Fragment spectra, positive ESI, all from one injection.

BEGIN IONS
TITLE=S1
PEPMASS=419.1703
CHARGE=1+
109.065 79 C7H9O+
147.080 73 C10H11O+
173.096 84 C12H13O+
177.091 71 C11H13O2+
253.122 84 C17H17O2+ (C5H10O6 lost)
267.138 90 C18H19O2+ (C4H8O6 lost)
271.133 74 C17H19O3+ (C5H8O5 lost)
295.133 102 C19H19O3+ (C3H8O5 lost)
309.149 74 C20H21O3+ (C2H6O5 lost)
313.143 108 C19H21O4+ (C3H6O4 lost)
313.180 76 C20H25O3+ (C2H2O5 lost)
323.128 71 C20H19O4+ (C2H8O4 lost)
323.164 70 C21H23O3+ (CH4O5 lost)
327.159 116 C20H23O4+ (C2H4O4 lost)
331.154 78 C19H23O5+ (C3H4O3 lost)
341.139 138 C20H21O5+ (C2H6O3 lost)
341.175 94 C21H25O4+ (CH2O4 lost)
355.154 116 C21H23O5+ (CH2O2 + H2O lost)
355.191 83
359.149 118 C20H23O6+ (C2H4O2 lost)
373.165 182 C21H25O6+ (CH2O2 lost)
373.201 97
383.149 101 C22H23O6+ (2 H2O lost)
383.186 96
387.144 90
401.160 282 C22H25O7+ (H2O lost)
401.196 219
419.169 999 C22H27O8+ precursor
END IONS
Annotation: Ion formula C22H27O8+; adduct and structure open. Estimated probability 0.93. Retention 6.3 min.

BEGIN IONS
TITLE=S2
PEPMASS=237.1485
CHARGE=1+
57.070 42 C4H9+ (C10H12O3 lost)
81.070 54 C6H9+ (C8H12O3 lost)
85.028 42 C4H5O2+ (C10H16O lost)
93.070 80 C7H9+ (C7H12O3 lost)
95.049 39 C6H7O+ (C8H14O2 lost)
99.044 41 C5H7O2+ (C9H14O lost)
105.070 45 C8H9+ (C6H12O3 lost)
107.085 62 C8H11+ (C6H10O3 lost)
109.065 103 C7H9O+ (C7H12O2 lost)
119.085 47 C9H11+ (C5H10O3 lost)
121.065 90 C8H9O+ (C6H12O2 lost)
121.101 40 C9H13+ (C5H8O3 lost)
131.085 68 C10H11+ (C4H10O3 lost)
133.101 40 C10H13+ (C4H8O3 lost)
135.080 107 C9H11O+ (C5H10O2 lost)
137.060 97 C8H9O2+ (C6H12O lost)
139.075 49 C8H11O2+ (C6H10O lost)
144.093 36 C11H12+•
149.096 41 C10H13O+ (C4H8O2 lost)
151.075 45 C9H11O2+ (C5H10O lost)
159.117 284 C12H15+ (C2H6O3 lost)
163.075 138 C10H11O2+ (C4H10O lost)
173.132 42 C13H17+ (CH2O2 + H2O lost)
177.091 56 C11H13O2+ (C3H8O lost)
177.127 97 C12H17O+ (C2H4O2 lost)
181.086 202 C10H13O3+ (C4H8 lost)
219.138 115 C14H19O2+ (H2O lost)
237.148 999 C14H21O3+ precursor
END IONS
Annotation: Likely formula C14H20O3 ([M+H]+, ion C14H21O3+). Estimated probability 0.90. Retention 6.4 min.

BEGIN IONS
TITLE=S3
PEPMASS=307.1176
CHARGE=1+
173.096 33
217.049 999 C12H9O4+ (C4H10O2 lost)
247.133 31
289.107 360 C16H17O5+ (H2O lost)
289.143 42
307.117 175 C16H19O6+ precursor
END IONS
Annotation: Likely formula C16H18O6 ([M+H]+, ion C16H19O6+). Estimated probability 0.90. Retention 6.4 min.

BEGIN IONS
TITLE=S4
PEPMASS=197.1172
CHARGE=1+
55.018 624 C3H3O+ (C8H14O2 lost)
55.054 152 C4H7+ (C7H10O3 lost)
67.054 167 C5H7+ (C6H10O3 lost)
79.054 210 C6H7+ (C5H10O3 lost)
81.070 235 C6H9+ (C5H8O3 lost)
91.054 333 C7H7+ (C4H10O3 lost)
93.070 350 C7H9+ (C4H8O3 lost)
95.049 222 C6H7O+ (C5H10O2 lost)
95.085 210 C7H11+ (C4H6O3 lost)
97.065 139 C6H9O+ (C5H8O2 lost)
101.023 290 C4H5O3+ (C7H12 lost)
105.070 183 C8H9+ (C3H8O3 lost)
107.085 233 C8H11+ (C3H6O3 lost)
109.065 151 C7H9O+ (C4H8O2 lost)
109.101 207 C8H13+ (C3H4O3 lost)
111.044 196 C6H7O2+ (C5H10O lost)
119.085 303 C9H11+ (C2H6O3 lost)
121.065 157 C8H9O+ (C3H8O2 lost)
133.101 380 C10H13+ (CH2O2 + H2O lost)
137.060 216 C8H9O2+ (C3H8O lost)
137.096 999 C9H13O+ (C2H4O2 lost)
139.075 144 C8H11O2+ (C3H6O lost)
151.112 293 C10H15O+ (CH2O2 lost)
161.096 190 C11H13O+ (2 H2O lost)
169.101 158
179.107 494 C11H15O2+ (H2O lost)
182.109 137
197.117 615 C11H17O3+ precursor
END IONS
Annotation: Ion formula C11H17O3+; adduct and structure open. Estimated probability 1.00. Retention 6.3 min.

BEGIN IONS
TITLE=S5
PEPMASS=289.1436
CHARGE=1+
105.070 153 C8H9+ (C9H12O4 lost)
131.085 138 C10H11+ (C7H10O4 lost)
135.080 136 C9H11O+ (C8H10O3 lost)
143.085 138 C11H11+ (C6H10O4 lost)
145.101 166 C11H13+ (C6H8O4 lost)
157.101 182 C12H13+ (C5H8O4 lost)
159.080 185 C11H11O+ (C6H10O3 lost)
159.117 184 C12H15+ (C5H6O4 lost)
169.101 179 C13H13+ (C4H8O4 lost)
171.117 166 C13H15+ (C4H6O4 lost)
173.096 212 C12H13O+ (C5H8O3 lost)
173.132 130 C13H17+ (C4H4O4 lost)
183.117 206 C14H15+ (C3H6O4 lost)
187.075 151 C12H11O2+ (C5H10O2 lost)
187.112 220 C13H15O+ (C4H6O3 lost)
197.096 147 C14H13O+ (C3H8O3 lost)
201.091 244 C13H13O2+ (C4H8O2 lost)
201.127 257 C14H17O+ (C3H4O3 lost)
211.112 193 C15H15O+ (C2H6O3 lost)
215.107 233 C14H15O2+ (C3H6O2 lost)
215.143 137 C15H19O+ (C2H2O3 lost)
229.086 252 C14H13O3+ (C3H8O lost)
229.122 417 C15H17O2+ (C2H4O2 lost)
243.101 202 C15H15O3+ (C2H6O lost)
243.138 359 C16H19O2+ (CH2O2 lost)
271.132 317 C17H19O3+ (H2O lost)
271.169 150
289.143 999 C17H21O4+ precursor
END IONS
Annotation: Ion formula C17H21O4+; adduct and structure open. Estimated probability 1.00. Retention 6.3 min.

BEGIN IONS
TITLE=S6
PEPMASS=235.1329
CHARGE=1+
81.069 171 C6H9+ (C8H10O3 lost)
91.054 185 C7H7+ (C7H12O3 lost)
93.070 138 C7H9+ (C7H10O3 lost)
95.085 176 C7H11+ (C7H8O3 lost)
105.070 289 C8H9+ (C6H10O3 lost)
107.085 138 C8H11+ (C6H8O3 lost)
119.085 384 C9H11+ (C5H8O3 lost)
121.101 129 C9H13+ (C5H6O3 lost)
123.080 143 C8H11O+ (C6H8O2 lost)
131.085 152 C10H11+ (C4H8O3 lost)
133.065 170 C9H9O+ (C5H10O2 lost)
133.101 279 C10H13+ (C4H6O3 lost)
143.085 144 C11H11+ (C3H8O3 lost)
147.080 311 C10H11O+ (C4H8O2 lost)
147.117 179 C11H15+ (C3H4O3 lost)
151.075 183 C9H11O2+ (C5H8O lost)
157.101 167 C12H13+ (C2H6O3 lost)
161.059 172
161.096 368 C11H13O+ (C3H6O2 lost)
161.132 132 C12H17+ (C2H2O3 lost)
171.117 159 C13H15+ (CH2O2 + H2O lost)
175.075 344
175.112 488 C12H15O+ (C2H4O2 lost)
189.091 235 C12H13O2+ (C2H6O lost)
189.127 237 C13H17O+ (CH2O2 lost)
217.086 132
217.122 285 C14H17O2+ (H2O lost)
235.133 999 C14H19O3+ precursor
END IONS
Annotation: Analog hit: artemisinin | CC1CCC2C(C)C(=O)OC3OC4(C)CCC1C32OO4 | [M+H-H2O]+ | delta -30.0106 | -CH2O. Ion formula C14H19O3+. The formula is firmer than the structure. Retention 6.2 min.

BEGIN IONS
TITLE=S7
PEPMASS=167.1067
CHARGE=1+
55.018 999 C3H3O+ (C7H12O lost)
55.054 205 C4H7+ (C6H8O2 lost)
67.054 242 C5H7+ (C5H8O2 lost)
69.070 195 C5H9+ (C5H6O2 lost)
79.054 593 C6H7+ (C4H8O2 lost)
81.070 187 C6H9+ (C4H6O2 lost)
83.049 412 C5H7O+ (C5H8O lost)
84.959 263
85.028 104 C4H5O2+ (C6H10 lost)
91.054 240 C7H7+ (C3H8O2 lost)
93.070 611 C7H9+ (C3H6O2 lost)
95.049 161 C6H7O+ (C4H8O lost)
95.085 146 C7H11+ (C3H4O2 lost)
97.064 357 C6H9O+ (C4H6O lost)
105.070 172 C8H9+ (C2H6O2 lost)
107.049 334 C7H7O+ (C3H8O lost)
107.085 662 C8H11+ (C2H4O2 lost)
109.065 176 C7H9O+ (C3H6O lost)
111.044 115 C6H7O2+ (C4H8 lost)
111.080 118 C7H11O+ (C3H4O lost)
121.065 256 C8H9O+ (C2H6O lost)
121.101 402 C9H13+ (CH2O2 lost)
125.060 187 C7H9O2+ (C3H6 lost)
131.085 157 C10H11+ (2 H2O lost)
139.075 403 C8H11O2+ (C2H4 lost)
139.112 446 C9H15O+ (CO lost)
149.096 286 C10H13O+ (H2O lost)
167.107 764 C10H15O2+ precursor
END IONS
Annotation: Ion formula C10H15O2+; adduct and structure open. Estimated probability 1.00. Retention 6.4 min.

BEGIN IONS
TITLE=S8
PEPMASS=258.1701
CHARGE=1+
111.080 390 C7H11O+ (C6H13NO3 lost)
113.059 999 C6H9O2+ (C7H15NO2 lost)
121.101 62 C9H13+ (C4H11NO4 lost)
177.127 100 C12H17O+ (CH7NO3 lost)
195.138 95 C12H19O2+ (CH5NO2 lost)
205.122 78 C13H17O2+ (2 H2O + NH3 lost)
223.133 263 C13H19O3+ (H2O + NH3 lost)
241.143 143 C13H21O4+ (NH3 lost)
END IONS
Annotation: Ion formula C13H24NO4+; adduct and structure open. Likely class: Lactones. Estimated probability 1.00. Retention 6.3 min.

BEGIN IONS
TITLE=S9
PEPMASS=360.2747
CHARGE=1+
93.070 57 C7H9+
99.080 100 C6H11O+
109.101 129 C8H13+
119.085 61 C9H11+
125.096 56 C8H13O+
142.123 189 C8H16NO+
155.107 152 C9H15O2+
160.133 400 C8H18NO2+
173.117 539 C9H17O3+ (C10H21NO2 lost)
177.091 58 C11H13O2+ (C8H25NO3 lost)
187.133 498 C10H19O3+ (C9H19NO2 lost)
196.133 78 C11H18NO2+ (C8H20O3 lost)
225.148 90
228.159 116 C12H22NO3+ (C7H16O2 lost)
229.123 63
246.170 182 C12H24NO4+ (C7H14O lost)
247.133 77
257.117 56
275.128 97
283.133 64
297.149 58
301.143 73
307.154 85
315.159 74
342.172 62
342.264 68 C19H36NO4+ (H2O lost)
343.154 113
360.274 999 C19H38NO5+ precursor
END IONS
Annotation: Tentative composition C19H38NO5+. Estimated probability 0.79. Retention 6.3 min.

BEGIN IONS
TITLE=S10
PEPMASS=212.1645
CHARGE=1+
55.054 418 C4H7+ (C8H15NO2 lost)
57.070 296 C4H9+ (C8H13NO2 lost)
67.054 329 C5H7+ (C7H15NO2 lost)
69.070 790 C5H9+ (C7H13NO2 lost)
71.049 116 C4H7O+ (C8H15NO lost)
79.054 182 C6H7+ (C6H15NO2 lost)
81.070 547 C6H9+ (C6H13NO2 lost)
83.085 833 C6H11+ (C6H11NO2 lost)
86.060 138
93.070 507 C7H9+ (C5H13NO2 lost)
95.085 239 C7H11+ (C5H11NO2 lost)
97.064 337 C6H9O+ (C6H13NO lost)
100.075 163
107.085 356 C8H11+ (C4H11NO2 lost)
109.101 115 C8H13+ (C4H9NO2 lost)
111.080 180 C7H11O+ (C5H11NO lost)
114.091 144 C6H12NO+ (C6H10O lost)
121.101 213 C9H13+ (C3H9NO2 lost)
148.120 173
149.132 768 C11H17+ (CH5NO2 lost)
152.107 176
166.130 133
166.159 897 C11H20N+ (CH2O2 lost)
167.143 256 C11H19O+ (CH3NO lost)
184.169 195
194.125 192
194.154 115
212.164 999 C12H22NO2+ precursor
END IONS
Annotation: Level 3: related to the [M+H-H2O]+ ion of Dodecanedioic acid, O=C(O)CCCCCCCCCCC(=O)O, with +HN -O (-0.9840 Da). Ion formula C12H22NO2+. The scaffold is a hypothesis. Retention 6.2 min.

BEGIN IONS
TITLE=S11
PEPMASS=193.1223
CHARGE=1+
67.054 165 C5H7+ (C7H10O2 lost)
69.070 153 C5H9+ (C7H8O2 lost)
79.054 202 C6H7+ (C6H10O2 lost)
81.070 242 C6H9+ (C6H8O2 lost)
83.049 376 C5H7O+ (C7H10O lost)
85.065 390 C5H9O+ (C7H8O lost)
91.054 446 C7H7+ (C5H10O2 lost)
93.070 178 C7H9+ (C5H8O2 lost)
95.049 147 C6H7O+ (C6H10O lost)
95.085 157 C7H11+ (C5H6O2 lost)
105.070 684 C8H9+ (C4H8O2 lost)
107.085 389 C8H11+ (C4H6O2 lost)
109.065 678 C7H9O+ (C5H8O lost)
119.085 500 C9H11+ (C3H6O2 lost)
123.080 168 C8H11O+ (C4H6O lost)
133.065 351 C9H9O+ (C3H8O lost)
133.101 593 C10H13+ (C2H4O2 lost)
135.080 999 C9H11O+ (C3H6O lost)
137.060 153 C8H9O2+ (C4H8 lost)
147.080 248 C10H11O+ (C2H6O lost)
147.117 436 C11H15+ (CH2O2 lost)
151.075 233 C9H11O2+ (C3H6 lost)
151.112 226 C10H15O+ (C2H2O lost)
155.070 182
165.091 145 C10H13O2+ (C2H4 lost)
175.112 308 C12H15O+ (H2O lost)
178.078 163
193.122 867 C12H17O2+ precursor
END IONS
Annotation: Ion formula C12H17O2+; adduct and structure open. Estimated probability 1.00. Retention 6.4 min.

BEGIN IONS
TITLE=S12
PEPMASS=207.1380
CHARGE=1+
55.018 166 C3H3O+ (C10H16O lost)
71.049 493 C4H7O+ (C9H12O lost)
91.054 466 C7H7+ (C6H12O2 lost)
93.070 302 C7H9+ (C6H10O2 lost)
95.085 396 C7H11+ (C6H8O2 lost)
105.070 748 C8H9+ (C5H10O2 lost)
107.085 726 C8H11+ (C5H8O2 lost)
109.065 229 C7H9O+ (C6H10O lost)
119.085 886 C9H11+ (C4H8O2 lost)
121.065 376 C8H9O+ (C5H10O lost)
121.101 291 C9H13+ (C4H6O2 lost)
123.080 383 C8H11O+ (C5H8O lost)
133.065 302 C9H9O+ (C4H10O lost)
133.101 506 C10H13+ (C3H6O2 lost)
137.060 191 C8H9O2+ (C5H10 lost)
137.096 999 C9H13O+ (C4H6O lost)
147.080 698 C10H11O+ (C3H8O lost)
147.117 807 C11H15+ (C2H4O2 lost)
149.096 600 C10H13O+ (C3H6O lost)
151.075 177 C9H11O2+ (C4H8 lost)
161.096 563 C11H13O+ (C2H6O lost)
161.132 288 C12H17+ (CH2O2 lost)
165.091 316 C10H13O2+ (C3H6 lost)
179.107 445 C11H15O2+ (C2H4 lost)
189.091 246
189.127 468 C13H17O+ (H2O lost)
192.093 246
207.138 713 C13H19O2+ precursor
END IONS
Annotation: Ion formula C13H19O2+; adduct and structure open. Estimated probability 1.00. Retention 6.2 min.

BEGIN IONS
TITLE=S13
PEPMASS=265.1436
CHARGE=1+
81.070 260 C6H9+ (C9H12O4 lost)
95.049 382 C6H7O+ (C9H14O3 lost)
95.085 268 C7H11+ (C8H10O4 lost)
105.070 271 C8H9+ (C7H12O4 lost)
107.049 934 C7H7O+ (C8H14O3 lost)
107.085 259 C8H11+ (C7H10O4 lost)
111.044 411 C6H7O2+ (C9H14O2 lost)
119.085 268 C9H11+ (C6H10O4 lost)
135.044 666 C8H7O2+ (C7H14O2 lost)
135.080 265 C9H11O+ (C6H10O3 lost)
145.101 360 C11H13+ (C4H8O4 lost)
149.060 337 C9H9O2+ (C6H12O2 lost)
149.096 312 C10H13O+ (C5H8O3 lost)
159.117 357 C12H15+ (C3H6O4 lost)
163.112 285 C11H15O+ (C4H6O3 lost)
167.070 320 C9H11O3+ (C6H10O lost)
173.096 294 C12H13O+ (C3H8O3 lost)
177.091 355 C11H13O2+ (C4H8O2 lost)
187.112 441 C13H15O+ (C2H6O3 lost)
191.106 899 C12H15O2+ (C3H6O2 lost)
205.086 395 C12H13O3+ (C3H8O lost)
205.122 903 C13H17O2+ (C2H4O2 lost)
219.138 337 C14H19O2+ (CH2O2 lost)
223.133 296 C13H19O3+ (C2H2O lost)
233.117 994 C14H17O3+ (CH4O lost)
247.133 343 C15H19O3+ (H2O lost)
251.128 260 C14H19O4+ (CH2 lost)
265.143 999 C15H21O4+ precursor
END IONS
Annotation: Ion formula C15H21O4+; adduct and structure open. Estimated probability 1.00. Retention 6.3 min.

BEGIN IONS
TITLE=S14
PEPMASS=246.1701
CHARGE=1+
55.018 329 C3H3O+ (C9H21NO3 lost)
55.054 130 C4H7+ (C8H17NO4 lost)
67.054 59 C5H7+ (C7H17NO4 lost)
69.070 77 C5H9+ (C7H15NO4 lost)
73.028 66 C3H5O2+ (C9H19NO2 lost)
79.054 78 C6H7+ (C6H17NO4 lost)
81.070 77 C6H9+ (C6H15NO4 lost)
85.028 55 C4H5O2+ (C8H19NO2 lost)
91.054 150 C7H7+ (C5H17NO4 lost)
93.070 144 C7H9+ (C5H15NO4 lost)
97.101 766 C7H13+ (C5H11NO4 lost)
101.023 999 C4H5O3+ (C8H19NO lost)
105.070 77 C8H9+ (C4H15NO4 lost)
107.085 227 C8H11+ (C4H13NO4 lost)
109.101 136 C8H13+ (C4H11NO4 lost)
115.039 265 C5H7O3+ (C7H17NO lost)
119.085 238 C9H11+ (C3H13NO4 lost)
133.101 389 C10H13+ (C2H11NO4 lost)
137.059 60
137.096 359 C9H13O+ (C3H11NO3 lost)
143.085 56 C11H11+ (CH13NO4 lost)
151.112 712 C10H15O+ (C2H9NO3 lost)
154.123 68 C9H16NO+ (C3H8O3 lost)
161.096 210 C11H13O+ (CH11NO3 lost)
169.122 244 C10H17O2+ (C2H7NO2 lost)
179.106 625 C11H15O2+ (CH9NO2 lost)
186.091 66
197.117 389 C11H17O3+ (CH7NO lost)
END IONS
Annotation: Ion formula C12H24NO4+; adduct and structure open. Estimated probability 1.00. Retention 6.3 min.

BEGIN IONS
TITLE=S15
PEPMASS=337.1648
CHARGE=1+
109.065 284 C7H9O+
123.080 267 C8H11O+
145.101 287 C11H13+ (C7H12O6 lost)
147.080 298 C10H11O+ (C8H14O5 lost)
157.101 270 C12H13+ (C6H12O6 lost)
159.117 280 C12H15+ (C6H10O6 lost)
161.096 359 C11H13O+ (C7H12O5 lost)
171.117 312 C13H15+ (C5H10O6 lost)
175.112 330 C12H15O+ (C6H10O5 lost)
185.096 284 C13H13O+ (C5H12O5 lost)
189.091 420 C12H13O2+ (C6H12O4 lost)
203.106 329 C13H15O2+ (C5H10O4 lost)
217.086 332 C13H13O3+ (C5H12O3 lost)
217.122 311 C14H17O2+ (C4H8O4 lost)
231.101 347 C14H15O3+ (C4H10O3 lost)
231.138 421 C15H19O2+ (C3H6O4 lost)
245.117 363 C15H17O3+ (C3H8O3 lost)
245.154 266 C16H21O2+ (C2H4O4 lost)
259.096 370 C15H15O4+ (C3H10O2 lost)
259.133 440 C16H19O3+ (C2H6O3 lost)
273.148 471 C17H21O3+ (CH2O2 + H2O lost)
277.107 315 C15H17O5+ (C3H8O lost)
277.143 377 C16H21O4+ (C2H4O2 lost)
291.122 326 C16H19O5+ (C2H6O lost)
291.159 507 C17H23O4+ (CH2O2 lost)
301.143 410 C18H21O4+ (2 H2O lost)
319.154 794 C18H23O5+ (H2O lost)
337.164 999 C18H25O6+ precursor
END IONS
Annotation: Likely formula C18H24O6 ([M+H]+, ion C18H25O6+). Estimated probability 0.92. Retention 6.3 min.

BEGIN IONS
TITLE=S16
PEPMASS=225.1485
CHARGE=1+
67.054 123 C5H7+ (C8H14O3 lost)
81.070 134 C6H9+ (C7H12O3 lost)
91.054 129 C7H7+ (C6H14O3 lost)
93.070 173 C7H9+ (C6H12O3 lost)
95.049 124 C6H7O+ (C7H14O2 lost)
95.085 186 C7H11+ (C6H10O3 lost)
99.044 135 C5H7O2+ (C8H14O lost)
105.070 205 C8H9+ (C5H12O3 lost)
107.085 311 C8H11+ (C5H10O3 lost)
109.065 205 C7H9O+ (C6H12O2 lost)
109.101 420 C8H13+ (C5H8O3 lost)
119.085 221 C9H11+ (C4H10O3 lost)
121.101 163 C9H13+ (C4H8O3 lost)
123.080 729 C8H11O+ (C5H10O2 lost)
137.096 451 C9H13O+ (C4H8O2 lost)
147.080 134 C10H11O+ (C3H10O2 lost)
147.117 171 C11H15+ (C2H6O3 lost)
149.096 217 C10H13O+ (C3H8O2 lost)
151.075 149 C9H11O2+ (C4H10O lost)
165.091 999 C10H13O2+ (C3H8O lost)
167.107 305 C10H15O2+ (C3H6O lost)
169.101 176
179.107 153 C11H15O2+ (C2H6O lost)
183.117 166
193.086 189
197.096 164
207.102 127
225.149 129 C13H21O3+ precursor
END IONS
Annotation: Ion formula C13H21O3+; adduct and structure open. Estimated probability 1.00. Retention 6.2 min.

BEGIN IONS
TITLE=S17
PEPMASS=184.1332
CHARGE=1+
55.018 105 C3H3O+ (C7H15NO lost)
55.054 605 C4H7+ (C6H11NO2 lost)
57.070 269 C4H9+ (C6H9NO2 lost)
67.054 220 C5H7+ (C5H11NO2 lost)
69.070 840 C5H9+ (C5H9NO2 lost)
71.085 88 C5H11+ (C5H7NO2 lost)
79.054 319 C6H7+ (C4H11NO2 lost)
81.070 432 C6H9+ (C4H9NO2 lost)
82.065 78 C5H8N+ (C5H10O2 lost)
83.049 169 C5H7O+ (C5H11NO lost)
83.085 93 C6H11+ (C4H7NO2 lost)
86.060 198 C4H8NO+ (C6H10O lost)
93.070 618 C7H9+ (C3H9NO2 lost)
95.085 308 C7H11+ (C3H7NO2 lost)
97.065 255 C6H9O+ (C4H9NO lost)
97.101 580 C7H13+ (C3H5NO2 lost)
100.075 235 C5H10NO+ (C5H8O lost)
107.085 189 C8H11+ (C2H7NO2 lost)
111.117 151 C8H15+ (C2H3NO2 lost)
114.091 87 C6H12NO+ (C4H6O lost)
114.127 102 C7H16N+ (C3H2O2 lost)
121.101 999 C9H13+ (CH5NO2 lost)
131.085 113 C10H11+ (2 H2O + NH3 lost)
138.127 522 C9H16N+ (CH2O2 lost)
139.111 545 C9H15O+ (CH3NO lost)
149.096 139 C10H13O+ (H2O + NH3 lost)
156.138 230 C9H18NO+ (CO lost)
184.133 619 C10H18NO2+ precursor
END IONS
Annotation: Ion formula C10H18NO2+; adduct and structure open. Estimated probability 1.00. Retention 6.2 min.

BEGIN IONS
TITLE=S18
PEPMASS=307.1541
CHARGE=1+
107.085 184 C8H11+
119.085 245 C9H11+ (C8H12O5 lost)
131.085 207 C10H11+ (C7H12O5 lost)
133.101 207 C10H13+ (C7H10O5 lost)
135.044 223 C8H7O2+ (C9H16O3 lost)
145.101 212 C11H13+ (C6H10O5 lost)
159.080 221 C11H11O+ (C6H12O4 lost)
159.117 202 C12H15+ (C5H8O5 lost)
161.096 193 C11H13O+ (C6H10O4 lost)
173.096 348 C12H13O+ (C5H10O4 lost)
187.075 214 C12H11O2+ (C5H12O3 lost)
187.112 296 C13H15O+ (C4H8O4 lost)
201.091 299 C13H13O2+ (C4H10O3 lost)
201.127 251 C14H17O+ (C3H6O4 lost)
215.106 233 C14H15O2+ (C3H8O3 lost)
219.101 202 C13H15O3+ (C4H8O2 lost)
229.086 209 C14H13O3+ (C3H10O2 lost)
229.122 354 C15H17O2+ (C2H6O3 lost)
233.117 235 C14H17O3+ (C3H6O2 lost)
243.138 243 C16H19O2+ (CH2O2 + H2O lost)
247.096 298 C14H15O4+ (C3H8O lost)
247.133 388 C15H19O3+ (C2H4O2 lost)
261.112 212 C15H17O4+ (C2H6O lost)
261.148 364 C16H21O3+ (CH2O2 lost)
275.128 180 C16H19O4+ (CH4O lost)
289.143 393 C17H21O4+ (H2O lost)
289.180 210
307.153 999 C17H23O5+ precursor
END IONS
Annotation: Ion formula C17H23O5+; adduct and structure open. Estimated probability 0.99. Retention 6.3 min.

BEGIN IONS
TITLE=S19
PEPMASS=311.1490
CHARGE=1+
83.049 265 C5H7O+
97.065 192 C6H9O+
109.065 185 C7H9O+
119.085 185 C9H11+ (C7H12O6 lost)
121.065 172 C8H9O+ (C8H14O5 lost)
121.101 178 C9H13+ (C7H10O6 lost)
145.101 190 C11H13+ (C5H10O6 lost)
159.080 193 C11H11O+ (C5H12O5 lost)
159.117 195 C12H15+ (C4H8O6 lost)
173.096 298 C12H13O+ (C4H10O5 lost)
177.091 192 C11H13O2+ (C5H10O4 lost)
187.112 307 C13H15O+ (C3H8O5 lost)
191.106 277 C12H15O2+ (C4H8O4 lost)
201.091 240 C13H13O2+ (C3H10O4 lost)
205.122 525 C13H17O2+ (C3H6O4 lost)
215.107 314 C14H15O2+ (C2H8O4 lost)
219.101 268 C13H15O3+ (C3H8O3 lost)
233.117 999 C14H17O3+ (C2H6O3 lost)
237.127 193
247.133 190 C15H19O3+ (CH2O2 + H2O lost)
251.107 231
251.128 261 C14H19O4+ (C2H4O2 lost)
251.143 214
261.112 230 C15H17O4+ (CH6O2 lost)
265.143 903 C15H21O4+ (CH2O2 lost)
279.122 358 C15H19O5+ (CH4O lost)
293.138 244 C16H21O5+ (H2O lost)
311.148 377 C16H23O6+ precursor
END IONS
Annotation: Likely formula C16H22O6 ([M+H]+, ion C16H23O6+). Estimated probability 0.95. Retention 6.3 min.

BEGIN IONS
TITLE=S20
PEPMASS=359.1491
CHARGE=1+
81.070 129 C6H9+
107.085 105 C8H11+
109.065 92 C7H9O+
135.080 100 C9H11O+
137.060 170 C8H9O2+
157.101 94 C12H13+
159.080 93 C11H11O+
161.096 95 C11H13O+ (C9H10O5 lost)
211.112 119 C15H15O+ (C5H8O5 lost)
215.107 96 C14H15O2+ (C6H8O4 lost)
225.127 119 C16H17O+ (C4H6O5 lost)
229.122 101 C15H17O2+ (C5H6O4 lost)
239.107 113 C16H15O2+ (C4H8O4 lost)
253.122 165 C17H17O2+ (C3H6O4 lost)
253.159 105 C18H21O+ (C2H2O5 lost)
257.117 99 C16H17O3+ (C4H6O3 lost)
267.138 129 C18H19O2+ (C2H4O4 lost)
271.133 132 C17H19O3+ (C3H4O3 lost)
281.117 147 C18H17O3+ (C2H6O3 lost)
285.148 140 C18H21O3+ (C2H2O3 lost)
295.133 121 C19H19O3+ (CH2O2 + H2O lost)
299.128 234 C18H19O4+ (C2H4O2 lost)
299.164 106
313.144 283 C19H21O4+ (CH2O2 lost)
313.180 164
341.138 251 C20H21O5+ (H2O lost)
341.175 202
359.149 999 C20H23O6+ precursor
END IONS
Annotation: Ion formula C20H23O6+; adduct and structure open. Estimated probability 1.00. Retention 6.3 min.

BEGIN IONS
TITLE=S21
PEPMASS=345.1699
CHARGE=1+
157.101 115 C12H13+ (C8H12O5 lost)
183.117 122 C14H15+ (C6H10O5 lost)
197.096 135 C14H13O+ (C6H12O4 lost)
211.112 169 C15H15O+ (C5H10O4 lost)
213.127 118 C15H17O+ (C5H8O4 lost)
215.106 114 C14H15O2+ (C6H10O3 lost)
225.127 154 C16H17O+ (C4H8O4 lost)
229.122 123 C15H17O2+ (C5H8O3 lost)
239.106 135 C16H15O2+ (C4H10O3 lost)
239.143 178 C17H19O+ (C3H6O4 lost)
243.101 118 C15H15O3+ (C5H10O2 lost)
243.138 147 C16H19O2+ (C4H6O3 lost)
253.122 163 C17H17O2+ (C3H8O3 lost)
257.117 139 C16H17O3+ (C4H8O2 lost)
267.101 121 C17H15O3+ (C3H10O2 lost)
267.138 168 C18H19O2+ (C2H6O3 lost)
271.133 130 C17H19O3+ (C3H6O2 lost)
271.169 117 C18H23O2+ (C2H2O3 lost)
281.117 121 C18H17O3+ (C2H8O2 lost)
281.153 181 C19H21O2+ (CH2O2 + H2O lost)
285.112 200 C17H17O4+ (C3H8O lost)
285.148 316 C18H21O3+ (C2H4O2 lost)
299.128 227 C18H19O4+ (C2H6O lost)
299.164 281 C19H23O3+ (CH2O2 lost)
309.148 123 C20H21O3+ (2 H2O lost)
327.123 172
327.159 448 C20H23O4+ (H2O lost)
345.170 999 C20H25O5+ precursor
END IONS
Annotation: Ion formula C20H25O5+; adduct and structure open. Estimated probability 1.00. Retention 6.3 min.

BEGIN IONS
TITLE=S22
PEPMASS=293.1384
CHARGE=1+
107.085 221 C8H11+ (C8H10O5 lost)
109.065 252 C7H9O+ (C9H12O4 lost)
119.085 249 C9H11+ (C7H10O5 lost)
131.085 224 C10H11+ (C6H10O5 lost)
145.101 320 C11H13+ (C5H8O5 lost)
149.096 225 C10H13O+ (C6H8O4 lost)
151.112 230 C10H15O+ (C6H6O4 lost)
159.080 257 C11H11O+ (C5H10O4 lost)
159.117 301 C12H15+ (C4H6O5 lost)
161.096 239 C11H13O+ (C5H8O4 lost)
163.075 217 C10H11O2+ (C6H10O3 lost)
173.096 505 C12H13O+ (C4H8O4 lost)
177.091 221 C11H13O2+ (C5H8O3 lost)
187.075 265 C12H11O2+ (C4H10O3 lost)
187.112 452 C13H15O+ (C3H6O4 lost)
191.106 240 C12H15O2+ (C4H6O3 lost)
201.091 369 C13H13O2+ (C3H8O3 lost)
201.127 226 C14H17O+ (C2H4O4 lost)
205.122 326 C13H17O2+ (C3H4O3 lost)
215.106 416 C14H15O2+ (C2H6O3 lost)
219.101 301 C13H15O3+ (C3H6O2 lost)
229.122 292 C15H17O2+ (CH2O2 + H2O lost)
233.081 255 C13H13O4+ (C3H8O lost)
233.117 578 C14H17O3+ (C2H4O2 lost)
247.133 454 C15H19O3+ (CH2O2 lost)
261.112 253 C15H17O4+ (CH4O lost)
275.128 447 C16H19O4+ (H2O lost)
293.138 999 C16H21O5+ precursor
END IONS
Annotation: Ion formula C16H21O5+; adduct and structure open. Estimated probability 1.00. Retention 6.3 min.

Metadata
Mass spectrometer: Orbitrap Fusion Lumos
Run details: material: algal extract mixed with marine dissolved organic matter; method: positive mode, MS2, Orbitrap Fusion Lumos
Dataset: DOM LCMS-Interlab Study 2021 Lab5, version 2
